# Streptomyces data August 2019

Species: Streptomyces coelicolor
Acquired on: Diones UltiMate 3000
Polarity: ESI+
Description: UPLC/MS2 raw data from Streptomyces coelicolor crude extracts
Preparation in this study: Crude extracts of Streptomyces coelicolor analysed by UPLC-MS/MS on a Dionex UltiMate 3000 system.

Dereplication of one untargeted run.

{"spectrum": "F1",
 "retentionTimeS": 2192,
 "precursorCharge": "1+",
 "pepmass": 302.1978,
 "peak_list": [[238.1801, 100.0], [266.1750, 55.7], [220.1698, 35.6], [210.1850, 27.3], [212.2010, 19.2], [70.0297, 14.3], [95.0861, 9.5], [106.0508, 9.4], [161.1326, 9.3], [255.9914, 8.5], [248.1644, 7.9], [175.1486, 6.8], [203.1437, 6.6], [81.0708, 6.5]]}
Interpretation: C15H28NO5+; most likely C15H27NO5 as [M+H]+. No structure assigned.
Peaks:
  266.1750 C15H24NO3+
  248.1644 C15H22NO2+
  238.1801 C14H24NO2+
  220.1698 C14H22NO+
  212.2010 C13H26NO+
  210.1850 C13H24NO+
  203.1437 C14H19O+
  175.1486 C13H19+
  161.1326 C12H17+
  106.0508 C3H8NO3+
  95.0861 C7H11+
  81.0708 C6H9+
  70.0297 C3H4NO+

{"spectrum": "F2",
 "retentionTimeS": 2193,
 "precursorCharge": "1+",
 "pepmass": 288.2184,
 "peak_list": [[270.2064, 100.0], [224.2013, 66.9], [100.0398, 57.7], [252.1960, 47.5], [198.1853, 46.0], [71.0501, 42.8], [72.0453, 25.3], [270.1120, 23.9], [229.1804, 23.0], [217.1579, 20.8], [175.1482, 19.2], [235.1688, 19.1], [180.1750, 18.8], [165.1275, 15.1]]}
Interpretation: The ion is C15H30NO4+.
Peaks:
  270.2064 C15H28NO3+
  252.1960 C15H26NO2+
  235.1688 C15H23O2+
  229.1804 C13H25O3+
  224.2013 C14H26NO+
  198.1853 C12H24NO+
  180.1750 C12H22N+
  175.1482 C13H19+
  100.0398 C4H6NO2+
  72.0453 C3H6NO+
  71.0501 C4H7O+

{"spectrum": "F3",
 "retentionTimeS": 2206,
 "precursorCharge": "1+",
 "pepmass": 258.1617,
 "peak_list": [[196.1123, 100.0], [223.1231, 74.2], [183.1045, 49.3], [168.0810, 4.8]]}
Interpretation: C15H20N3O+ fits the precursor and fragments; [M+H]+ of C15H19N3O. Structure not assigned.
Peaks:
  223.1231 C15H15N2+
  196.1123 C14H14N+
  183.1045 C13H13N+•
  168.0810 C12H10N+

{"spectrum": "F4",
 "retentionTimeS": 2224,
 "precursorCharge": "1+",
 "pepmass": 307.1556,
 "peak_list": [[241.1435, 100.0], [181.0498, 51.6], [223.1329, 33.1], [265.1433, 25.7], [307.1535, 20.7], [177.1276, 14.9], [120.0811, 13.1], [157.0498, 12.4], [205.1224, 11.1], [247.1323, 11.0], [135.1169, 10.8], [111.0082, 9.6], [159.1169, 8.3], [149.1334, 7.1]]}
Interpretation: Best formula C17H22O5 as [M+H]+; not identified further.
Peaks:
  307.1535 C17H23O5+ (precursor)
  265.1433 C15H21O4+
  247.1323 C15H19O3+
  241.1435 C13H21O4+
  223.1329 C13H19O3+
  205.1224 C13H17O2+
  181.0498 C9H9O4+
  177.1276 C12H17O+
  159.1169 C12H15+
  157.0498 C7H9O4+
  149.1334 C11H17+
  135.1169 C10H15+
  111.0082 C5H3O3+

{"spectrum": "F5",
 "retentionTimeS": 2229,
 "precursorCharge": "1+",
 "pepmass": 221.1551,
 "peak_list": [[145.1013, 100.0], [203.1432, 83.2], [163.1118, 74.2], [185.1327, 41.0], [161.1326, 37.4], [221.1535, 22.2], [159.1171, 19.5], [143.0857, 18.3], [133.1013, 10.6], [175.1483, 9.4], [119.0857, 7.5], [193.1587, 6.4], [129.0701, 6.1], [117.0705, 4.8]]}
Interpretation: The ion is C14H21O2+.
Peaks:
  221.1535 C14H21O2+ (precursor)
  203.1432 C14H19O+
  193.1587 C13H21O+
  185.1327 C14H17+
  175.1483 C13H19+
  163.1118 C11H15O+
  161.1326 C12H17+
  159.1171 C12H15+
  145.1013 C11H13+
  143.0857 C11H11+
  133.1013 C10H13+
  119.0857 C9H11+
  117.0705 C9H9+
